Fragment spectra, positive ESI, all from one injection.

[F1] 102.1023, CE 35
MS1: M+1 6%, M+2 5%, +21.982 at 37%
53.0459 2
55.9642 2
58.0649 10 C3H8N+ (loss of CH4N2)
60.0553 23
60.0805 35 C3H10N+ (loss of CH2N2)
68.9467 2
74.0962 7
84.0440 2
85.0757 30 C4H9N2+ (loss of NH3)
102.1022 100 C4H12N3+ (precursor)
Likely formula C4H11N3 ([M+H]+, ion C4H12N3+). RT 225 s.
Chance of each structure for C4H11N3 [M+H]+: 2-propylguanidine, CCCN=C(N)N (0.29) | not listed (0.71)

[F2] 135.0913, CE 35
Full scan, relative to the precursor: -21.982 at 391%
74.8800 5
80.0493 13 C5H6N+ (loss of C3H5N)
91.0539 17 C7H7+ (loss of CH4N2)
107.0600 20 C6H7N2+ (loss of C2H4)
108.0027 6
117.0568 5 C8H7N+•
135.0912 100 C8H11N2+ (precursor)
The ion is C8H11N2+. RT 226 s.

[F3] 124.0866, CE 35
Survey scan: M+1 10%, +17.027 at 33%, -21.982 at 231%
57.0445 30 C2H5N2+ (loss of C4H5N)
68.0492 12 C4H6N+ (loss of C2H4N2)
80.0492 9 C5H6N+ (loss of CH4N2)
83.0600 18 C4H7N2+ (loss of C2H3N)
92.0364 12 C5H4N2+•
93.0442 11 C5H5N2+ (loss of CH5N)
96.0440 8
96.0553 13 C4H6N3+ (loss of C2H4)
107.0600 45 C6H7N2+ (loss of NH3)
124.0865 100 C6H10N3+ (precursor)
The ion is C6H10N3+. RT 227 s.

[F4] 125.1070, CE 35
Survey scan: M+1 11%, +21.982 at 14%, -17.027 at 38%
56.0492 5 C3H6N+ (loss of C4H7N)
67.0606 3
70.0651 3 C4H8N+ (loss of C3H5N)
83.0600 11 C4H7N2+ (loss of C3H6)
84.0805 5 C5H10N+ (loss of C2H3N)
93.0472 3
104.9954 4
108.0803 5 C7H10N+ (loss of NH3)
125.1069 100 C7H13N2+ (precursor)
The ion is C7H13N2+. RT 227 s.

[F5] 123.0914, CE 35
55.0539 5 C4H7+ (loss of C3H4N2)
80.0493 10 C5H6N+ (loss of C2H5N)
81.0444 8 C4H5N2+ (loss of C3H6)
82.0649 6 C5H8N+ (loss of C2H3N)
95.0600 9 C5H7N2+ (loss of C2H4)
96.0438 5
106.8713 5
108.0677 11 C6H8N2+•
123.0912 100 C7H11N2+ (precursor)
The ion is C7H11N2+. RT 227 s.

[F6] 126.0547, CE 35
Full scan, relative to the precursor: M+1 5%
53.0383 8 C4H5+ (loss of C2H3NO2)
54.0336 3 C3H4N+ (loss of C3H4O2)
56.0492 5 C3H6N+ (loss of C3H2O2)
70.0648 4 C4H8N+ (loss of C2O2)
71.0125 6 C3H3O2+ (loss of C3H5N)
80.0491 4 C5H6N+ (loss of CH2O2)
81.0331 6 C5H5O+ (loss of CH3NO)
108.0441 3 C6H6NO+ (loss of H2O)
109.0281 3 C6H5O2+ (loss of NH3)
126.0545 100 C6H8NO2+ (precursor)
Likely formula C6H7NO2 ([M+H]+, ion C6H8NO2+). RT 227 s.
Chance of each structure for C6H7NO2 [M+H]+: 2-methyl-4H-1,4-oxazepin-5-one, CC1=CNC(=O)C=CO1 (0.06) | Cc1occc(=O)c1N (in silico) (0.04) | Cc1c(N)occc1=O (in silico) (0.03) | not listed (0.87)

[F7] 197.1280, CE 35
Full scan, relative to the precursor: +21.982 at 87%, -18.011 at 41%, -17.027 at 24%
55.0541 15 C4H7+
74.0463 11
97.0757 31 C5H9N2+
109.0755 12 C6H9N2+ (loss of C4H8O2)
137.1069 38 C8H13N2+ (loss of C2H4O2)
151.1226 38 C9H15N2+ (loss of CH2O2)
155.0849 18
179.1172 75 C10H15N2O+ (loss of H2O)
197.1279 100 C10H17N2O2+ (precursor)
Likely formula C10H16N2O2 ([M+H]+, ion C10H17N2O2+). RT 227 s.

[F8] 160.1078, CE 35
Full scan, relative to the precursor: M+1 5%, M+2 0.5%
59.0488 73 C3H7O+
69.0331 5 C4H5O+ (loss of C2H9N3O)
86.0597 16 C4H8NO+ (loss of C2H6N2O)
101.0593 100 C5H9O2+ (loss of CH5N3)
118.0857 4 C5H12NO2+ (loss of CH2N2)
128.0813 3
160.1075 27 C6H14N3O2+ (precursor)
Likely formula C6H13N3O2 ([M+H]+, ion C6H14N3O2+). RT 228 s.
Chance of each structure for C6H13N3O2 [M+H]+: Guanidinobutyric acid methyl ester, COC(=O)CCCNC(=N)N (0.49) | not listed (0.51)

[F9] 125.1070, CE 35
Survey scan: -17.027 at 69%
56.0493 6 C3H6N+ (loss of C4H7N)
61.0059 3
67.0366 4
74.0872 3
83.0600 7 C4H7N2+ (loss of C3H6)
84.0805 3 C5H10N+ (loss of C2H3N)
92.9146 4
97.0758 4 C5H9N2+ (loss of C2H4)
107.0601 3
125.1069 100 C7H13N2+ (precursor)
The ion is C7H13N2+. RT 230 s.

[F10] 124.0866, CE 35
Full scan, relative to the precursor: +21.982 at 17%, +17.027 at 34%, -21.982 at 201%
57.0445 23 C2H5N2+ (loss of C4H5N)
68.0491 12 C4H6N+ (loss of C2H4N2)
80.0492 8 C5H6N+ (loss of CH4N2)
83.0602 8 C4H7N2+ (loss of C2H3N)
92.0365 10 C5H4N2+•
93.0444 9 C5H5N2+ (loss of CH5N)
96.0552 12 C4H6N3+ (loss of C2H4)
107.0599 24 C6H7N2+ (loss of NH3)
112.0388 8
124.0865 100 C6H10N3+ (precursor)
The ion is C6H10N3+. RT 230 s.

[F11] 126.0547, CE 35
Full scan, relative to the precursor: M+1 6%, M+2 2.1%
53.0384 6 C4H5+ (loss of C2H3NO2)
54.0336 3 C3H4N+ (loss of C3H4O2)
55.0540 3 C4H7+ (loss of C2HNO2)
56.0492 6 C3H6N+ (loss of C3H2O2)
70.0648 4 C4H8N+ (loss of C2O2)
71.0125 5 C3H3O2+ (loss of C3H5N)
80.0491 3 C5H6N+ (loss of CH2O2)
81.0332 7 C5H5O+ (loss of CH3NO)
108.0440 4 C6H6NO+ (loss of H2O)
126.0546 100 C6H8NO2+ (precursor)
Likely formula C6H7NO2 ([M+H]+, ion C6H8NO2+). RT 231 s.
Chance of each structure for C6H7NO2 [M+H]+: 2-methyl-4H-1,4-oxazepin-5-one, CC1=CNC(=O)C=CO1 (0.06) | Cc1occc(=O)c1N (in silico) (0.04) | Cc1c(N)occc1=O (in silico) (0.03) | not listed (0.87)

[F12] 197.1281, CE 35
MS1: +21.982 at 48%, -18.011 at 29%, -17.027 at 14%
55.0540 14 C4H7+
70.0648 15 C4H8N+
96.0677 17
97.0757 43 C5H9N2+
109.0757 11 C6H9N2+ (loss of C4H8O2)
123.0915 9 C7H11N2+ (loss of C3H6O2)
137.1069 20 C8H13N2+ (loss of C2H4O2)
151.1224 40 C9H15N2+ (loss of CH2O2)
179.1172 47 C10H15N2O+ (loss of H2O)
197.1279 100 C10H17N2O2+ (precursor)
Likely formula C10H16N2O2 ([M+H]+, ion C10H17N2O2+). RT 231 s.

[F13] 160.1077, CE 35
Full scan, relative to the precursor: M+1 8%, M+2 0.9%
59.0488 71 C3H7O+
69.0332 5 C4H5O+ (loss of C2H9N3O)
86.0597 16 C4H8NO+ (loss of C2H6N2O)
101.0593 100 C5H9O2+ (loss of CH5N3)
118.0858 6 C5H12NO2+ (loss of CH2N2)
128.0813 3
160.1075 29 C6H14N3O2+ (precursor)
Likely formula C6H13N3O2 ([M+H]+, ion C6H14N3O2+). Class: Carboxylic acids and derivatives. RT 231 s.
Chance of each structure for C6H13N3O2 [M+H]+: Guanidinobutyric acid methyl ester, COC(=O)CCCNC(=N)N (0.49) | not listed (0.51)

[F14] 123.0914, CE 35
62.9177 6
80.0491 8 C5H6N+ (loss of C2H5N)
81.0447 6 C4H5N2+ (loss of C3H6)
82.0524 6
82.0650 7 C5H8N+ (loss of C2H3N)
95.0600 8 C5H7N2+ (loss of C2H4)
108.0679 18 C6H8N2+•
123.0913 100 C7H11N2+ (precursor)
The ion is C7H11N2+. RT 231 s.

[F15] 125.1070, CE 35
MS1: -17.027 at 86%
56.0492 7 C3H6N+ (loss of C4H7N)
76.9952 6
83.0600 8 C4H7N2+ (loss of C3H6)
84.0439 6
84.0807 7 C5H10N+ (loss of C2H3N)
97.0754 6 C5H9N2+ (loss of C2H4)
108.0809 7 C7H10N+ (loss of NH3)
125.1069 100 C7H13N2+ (precursor)
The ion is C7H13N2+. RT 233 s.

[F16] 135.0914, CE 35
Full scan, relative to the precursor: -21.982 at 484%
59.9504 7
80.0492 17 C5H6N+ (loss of C3H5N)
107.0599 21 C6H7N2+ (loss of C2H4)
108.0025 9
135.0913 100 C8H11N2+ (precursor)
The ion is C8H11N2+. RT 233 s.

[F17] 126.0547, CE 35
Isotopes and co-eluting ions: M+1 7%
53.0384 10 C4H5+ (loss of C2H3NO2)
54.0336 5 C3H4N+ (loss of C3H4O2)
56.0492 9 C3H6N+ (loss of C3H2O2)
70.0648 4 C4H8N+ (loss of C2O2)
71.0124 7 C3H3O2+ (loss of C3H5N)
80.0491 6 C5H6N+ (loss of CH2O2)
81.0332 7 C5H5O+ (loss of CH3NO)
108.0439 5 C6H6NO+ (loss of H2O)
111.0310 4 C5H5NO2+•
126.0546 100 C6H8NO2+ (precursor)
Likely formula C6H7NO2 ([M+H]+, ion C6H8NO2+). RT 234 s.
Chance of each structure for C6H7NO2 [M+H]+: 2-methyl-4H-1,4-oxazepin-5-one, CC1=CNC(=O)C=CO1 (0.06) | Cc1occc(=O)c1N (in silico) (0.04) | Cc1c(N)occc1=O (in silico) (0.03) | not listed (0.87)

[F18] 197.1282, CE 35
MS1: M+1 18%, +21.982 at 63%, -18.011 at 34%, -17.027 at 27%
70.0648 28 C4H8N+
97.0757 12 C5H9N2+
109.0757 14 C6H9N2+ (loss of C4H8O2)
123.0913 14 C7H11N2+ (loss of C3H6O2)
124.0989 17
137.1070 19 C8H13N2+ (loss of C2H4O2)
151.1225 56 C9H15N2+ (loss of CH2O2)
155.0851 10
179.1173 95 C10H15N2O+ (loss of H2O)
197.1280 100 C10H17N2O2+ (precursor)
Likely formula C10H16N2O2 ([M+H]+, ion C10H17N2O2+). RT 234 s.

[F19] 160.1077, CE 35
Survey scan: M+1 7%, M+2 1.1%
59.0488 75 C3H7O+
69.0331 5 C4H5O+ (loss of C2H9N3O)
86.0596 15 C4H8NO+ (loss of C2H6N2O)
101.0593 100 C5H9O2+ (loss of CH5N3)
118.0858 6 C5H12NO2+ (loss of CH2N2)
128.0815 4
160.1075 30 C6H14N3O2+ (precursor)
Likely formula C6H13N3O2 ([M+H]+, ion C6H14N3O2+). Class: Carboxylic acids and derivatives. RT 235 s.
Chance of each structure for C6H13N3O2 [M+H]+: Guanidinobutyric acid methyl ester, COC(=O)CCCNC(=N)N (0.49) | not listed (0.51)

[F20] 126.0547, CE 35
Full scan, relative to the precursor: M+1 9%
53.0383 9 C4H5+ (loss of C2H3NO2)
54.0336 3 C3H4N+ (loss of C3H4O2)
56.0492 7 C3H6N+ (loss of C3H2O2)
70.0649 4 C4H8N+ (loss of C2O2)
71.0125 8 C3H3O2+ (loss of C3H5N)
80.0492 4 C5H6N+ (loss of CH2O2)
81.0332 6 C5H5O+ (loss of CH3NO)
98.0596 3 C5H8NO+ (loss of CO)
111.0311 3 C5H5NO2+•
126.0546 100 C6H8NO2+ (precursor)
Likely formula C6H7NO2 ([M+H]+, ion C6H8NO2+). RT 237 s.
Chance of each structure for C6H7NO2 [M+H]+: 2-methyl-4H-1,4-oxazepin-5-one, CC1=CNC(=O)C=CO1 (0.06) | Cc1occc(=O)c1N (in silico) (0.04) | Cc1c(N)occc1=O (in silico) (0.03) | not listed (0.87)

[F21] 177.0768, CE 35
59.0276 12
70.0182 11
81.0444 40 C4H5N2+ (loss of C4H4N2O)
91.0539 13
94.8813 11
108.0552 42 C5H6N3+ (loss of C3H3NO)
134.0708 17 C7H8N3+ (loss of HNCO)
177.0766 100 C8H9N4O+ (precursor)
The ion is C8H9N4O+. RT 238 s.

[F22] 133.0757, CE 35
74.9041 34
80.0491 100 C5H6N+ (loss of C3H3N)
96.0597 37
106.0525 36 C6H6N2+•
107.0599 83 C6H7N2+ (loss of C2H2)
107.0988 41
108.0026 51
119.9455 40
Likely formula C8H8N2 ([M+H]+, ion C8H9N2+). RT 239 s.
Chance of each structure: 4-Methylpyrrolo[1,2-a]pyrazine, Cc1cncc2cccn12 as [M+H]+ (0.42) | 2,5-bis(ethenyl)pyrimidine, C=Cc1cnc(C=C)nc1 as [M+H]+ (0.10) | 2-Acetyl-3-ethylpyrazine, CCc1nccnc1C(C)=O as [M+H-H2O]+ (0.10) | not listed (0.38)

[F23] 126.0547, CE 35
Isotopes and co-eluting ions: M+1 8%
53.0383 7 C4H5+ (loss of C2H3NO2)
54.0336 4 C3H4N+ (loss of C3H4O2)
56.0492 7 C3H6N+ (loss of C3H2O2)
70.0648 5 C4H8N+ (loss of C2O2)
71.0124 7 C3H3O2+ (loss of C3H5N)
80.0492 3 C5H6N+ (loss of CH2O2)
81.0332 5 C5H5O+ (loss of CH3NO)
108.0439 6 C6H6NO+ (loss of H2O)
111.0310 4 C5H5NO2+•
126.0545 100 C6H8NO2+ (precursor)
Likely formula C6H7NO2 ([M+H]+, ion C6H8NO2+). RT 240 s.
Chance of each structure for C6H7NO2 [M+H]+: 2-methyl-4H-1,4-oxazepin-5-one, CC1=CNC(=O)C=CO1 (0.06) | Cc1occc(=O)c1N (in silico) (0.04) | Cc1c(N)occc1=O (in silico) (0.03) | not listed (0.87)

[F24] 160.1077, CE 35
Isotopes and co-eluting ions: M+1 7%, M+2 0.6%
59.0488 76 C3H7O+
69.0331 5 C4H5O+ (loss of C2H9N3O)
86.0597 17 C4H8NO+ (loss of C2H6N2O)
101.0593 100 C5H9O2+ (loss of CH5N3)
118.0858 5 C5H12NO2+ (loss of CH2N2)
160.1076 29 C6H14N3O2+ (precursor)
Likely formula C6H13N3O2 ([M+H]+, ion C6H14N3O2+). RT 240 s.
Chance of each structure for C6H13N3O2 [M+H]+: Guanidinobutyric acid methyl ester, COC(=O)CCCNC(=N)N (0.49) | not listed (0.51)

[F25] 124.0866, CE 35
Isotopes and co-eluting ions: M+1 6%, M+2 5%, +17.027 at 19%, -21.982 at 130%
57.0445 25 C2H5N2+ (loss of C4H5N)
68.0492 11 C4H6N+ (loss of C2H4N2)
80.0492 10 C5H6N+ (loss of CH4N2)
83.0601 9 C4H7N2+ (loss of C2H3N)
92.0365 7 C5H4N2+•
93.0442 6 C5H5N2+ (loss of CH5N)
96.0439 6
96.0553 18 C4H6N3+ (loss of C2H4)
107.0600 35 C6H7N2+ (loss of NH3)
124.0865 100 C6H10N3+ (precursor)
Likely formula C6H9N3 ([M+H]+, ion C6H10N3+). RT 241 s.

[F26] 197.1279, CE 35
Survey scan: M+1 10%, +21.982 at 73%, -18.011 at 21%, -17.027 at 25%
70.0649 33 C4H8N+
95.0853 12 C7H11+
97.0757 22 C5H9N2+
109.0758 13 C6H9N2+ (loss of C4H8O2)
123.0914 14 C7H11N2+ (loss of C3H6O2)
124.0992 19
137.1068 30 C8H13N2+ (loss of C2H4O2)
151.1228 31 C9H15N2+ (loss of CH2O2)
179.1173 100 C10H15N2O+ (loss of H2O)
197.1281 91 C10H17N2O2+ (precursor)
Likely formula C10H16N2O2 ([M+H]+, ion C10H17N2O2+). RT 241 s.

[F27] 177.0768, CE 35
81.0444 42 C4H5N2+ (loss of C4H4N2O)
108.0552 54 C5H6N3+ (loss of C3H3NO)
177.0765 100 C8H9N4O+ (precursor)
The ion is C8H9N4O+. RT 241 s.

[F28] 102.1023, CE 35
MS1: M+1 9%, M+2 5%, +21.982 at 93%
50.0030 2
58.0649 13 C3H8N+ (loss of CH4N2)
60.0554 16
60.0805 36 C3H10N+ (loss of CH2N2)
60.9979 2
74.0961 9
85.0757 26 C4H9N2+ (loss of NH3)
89.0453 2
102.1022 100 C4H12N3+ (precursor)
Likely formula C4H11N3 ([M+H]+, ion C4H12N3+). Class: Organonitrogen compounds. RT 242 s.
Chance of each structure for C4H11N3 [M+H]+: 2-propylguanidine, CCCN=C(N)N (0.29) | not listed (0.71)

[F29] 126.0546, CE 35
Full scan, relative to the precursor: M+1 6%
53.0383 8 C4H5+ (loss of C2H3NO2)
54.0336 5 C3H4N+ (loss of C3H4O2)
56.0492 8 C3H6N+ (loss of C3H2O2)
70.0648 6 C4H8N+ (loss of C2O2)
71.0124 7 C3H3O2+ (loss of C3H5N)
80.0491 5 C5H6N+ (loss of CH2O2)
81.0332 7 C5H5O+ (loss of CH3NO)
108.0440 5 C6H6NO+ (loss of H2O)
111.0310 3 C5H5NO2+•
126.0545 100 C6H8NO2+ (precursor)
Likely formula C6H7NO2 ([M+H]+, ion C6H8NO2+). RT 243 s.
Chance of each structure for C6H7NO2 [M+H]+: 2-methyl-4H-1,4-oxazepin-5-one, CC1=CNC(=O)C=CO1 (0.06) | Cc1occc(=O)c1N (in silico) (0.04) | Cc1c(N)occc1=O (in silico) (0.03) | not listed (0.87)

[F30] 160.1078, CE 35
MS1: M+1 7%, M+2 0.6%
59.0489 64 C3H7O+
69.0332 5 C4H5O+ (loss of C2H9N3O)
86.0597 16 C4H8NO+ (loss of C2H6N2O)
101.0593 100 C5H9O2+ (loss of CH5N3)
118.0859 5 C5H12NO2+ (loss of CH2N2)
128.0814 4
160.1075 28 C6H14N3O2+ (precursor)
Likely formula C6H13N3O2 ([M+H]+, ion C6H14N3O2+). Class: Carboxylic acids and derivatives. RT 243 s.
Chance of each structure for C6H13N3O2 [M+H]+: Guanidinobutyric acid methyl ester, COC(=O)CCCNC(=N)N (0.49) | not listed (0.51)

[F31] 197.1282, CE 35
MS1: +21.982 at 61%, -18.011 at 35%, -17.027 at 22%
70.0649 27 C4H8N+
84.0802 12 C5H10N+
97.0757 12 C5H9N2+
109.0757 12 C6H9N2+ (loss of C4H8O2)
124.0991 18
136.0992 10 C8H12N2+•
137.1070 27 C8H13N2+ (loss of C2H4O2)
151.1227 26 C9H15N2+ (loss of CH2O2)
179.1174 65 C10H15N2O+ (loss of H2O)
197.1280 100 C10H17N2O2+ (precursor)
Likely formula C10H16N2O2 ([M+H]+, ion C10H17N2O2+). RT 244 s.

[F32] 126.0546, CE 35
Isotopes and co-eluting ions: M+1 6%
53.0384 10 C4H5+ (loss of C2H3NO2)
54.0336 4 C3H4N+ (loss of C3H4O2)
55.0540 4 C4H7+ (loss of C2HNO2)
56.0492 9 C3H6N+ (loss of C3H2O2)
71.0124 9 C3H3O2+ (loss of C3H5N)
80.0491 5 C5H6N+ (loss of CH2O2)
81.0332 7 C5H5O+ (loss of CH3NO)
108.0440 4 C6H6NO+ (loss of H2O)
109.0280 4 C6H5O2+ (loss of NH3)
126.0545 100 C6H8NO2+ (precursor)
Likely formula C6H7NO2 ([M+H]+, ion C6H8NO2+). RT 246 s.
Chance of each structure for C6H7NO2 [M+H]+: 2-methyl-4H-1,4-oxazepin-5-one, CC1=CNC(=O)C=CO1 (0.06) | Cc1occc(=O)c1N (in silico) (0.04) | Cc1c(N)occc1=O (in silico) (0.03) | not listed (0.87)

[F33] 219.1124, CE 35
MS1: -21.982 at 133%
71.0489 19 C4H7O+
84.9281 12
84.9762 13
132.0441 11 C8H6NO+ (loss of C4H9NO)
149.0704 25 C8H9N2O+ (loss of C4H6O)
149.8781 11
159.0914 25 C10H11N2+ (loss of C2H4O2)
201.1018 34 C12H13N2O+ (loss of H2O)
208.1375 11
219.1123 100 C12H15N2O2+ (precursor)
The ion is C12H15N2O2+. RT 246 s.

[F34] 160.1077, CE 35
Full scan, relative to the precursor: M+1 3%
59.0488 67 C3H7O+
69.0331 5 C4H5O+ (loss of C2H9N3O)
86.0596 14 C4H8NO+ (loss of C2H6N2O)
101.0593 100 C5H9O2+ (loss of CH5N3)
118.0857 6 C5H12NO2+ (loss of CH2N2)
128.0814 3
160.1075 31 C6H14N3O2+ (precursor)
Likely formula C6H13N3O2 ([M+H]+, ion C6H14N3O2+). RT 246 s.
Chance of each structure for C6H13N3O2 [M+H]+: Guanidinobutyric acid methyl ester, COC(=O)CCCNC(=N)N (0.49) | not listed (0.51)

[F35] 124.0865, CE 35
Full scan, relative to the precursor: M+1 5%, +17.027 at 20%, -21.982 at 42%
57.0444 30 C2H5N2+ (loss of C4H5N)
68.0491 10 C4H6N+ (loss of C2H4N2)
80.0491 7 C5H6N+ (loss of CH4N2)
83.0600 10 C4H7N2+ (loss of C2H3N)
92.0365 15 C5H4N2+•
93.0443 11 C5H5N2+ (loss of CH5N)
96.0552 21 C4H6N3+ (loss of C2H4)
107.0599 44 C6H7N2+ (loss of NH3)
112.0388 6
124.0864 100 C6H10N3+ (precursor)
The ion is C6H10N3+. RT 247 s.

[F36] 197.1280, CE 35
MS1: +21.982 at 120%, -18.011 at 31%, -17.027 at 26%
70.0648 46 C4H8N+
87.9196 16
124.0988 21
137.1067 31 C8H13N2+ (loss of C2H4O2)
151.1225 45 C9H15N2+ (loss of CH2O2)
179.1175 80 C10H15N2O+ (loss of H2O)
197.1279 100 C10H17N2O2+ (precursor)
Likely formula C10H16N2O2 ([M+H]+, ion C10H17N2O2+). RT 248 s.

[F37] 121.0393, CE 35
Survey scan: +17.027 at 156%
58.0296 22
66.0335 46 C4H4N+ (loss of C2HNO)
93.0443 100 C5H5N2+ (loss of CO)
105.8809 23
121.0393 92 C6H5N2O+ (precursor)
Likely formula C6H4N2O ([M+H]+, ion C6H5N2O+). RT 248 s.

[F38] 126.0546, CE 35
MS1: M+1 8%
53.0383 9 C4H5+ (loss of C2H3NO2)
54.0336 4 C3H4N+ (loss of C3H4O2)
56.0492 8 C3H6N+ (loss of C3H2O2)
57.0332 3 C3H5O+ (loss of C3H3NO)
70.0648 4 C4H8N+ (loss of C2O2)
71.0124 6 C3H3O2+ (loss of C3H5N)
80.0492 5 C5H6N+ (loss of CH2O2)
81.0332 5 C5H5O+ (loss of CH3NO)
108.0440 5 C6H6NO+ (loss of H2O)
126.0545 100 C6H8NO2+ (precursor)
The ion is C6H8NO2+. RT 249 s.

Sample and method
Sample origin: Homo sapiens
MS platform: Obitrap ID-X Tribrid
Method: HILIC, positive ESI, metabolomics
Clinical group: deceased body donor
Time: 219 days post-mortem
Material: tibial bone
Decomposition stage: Skeletonised
Project: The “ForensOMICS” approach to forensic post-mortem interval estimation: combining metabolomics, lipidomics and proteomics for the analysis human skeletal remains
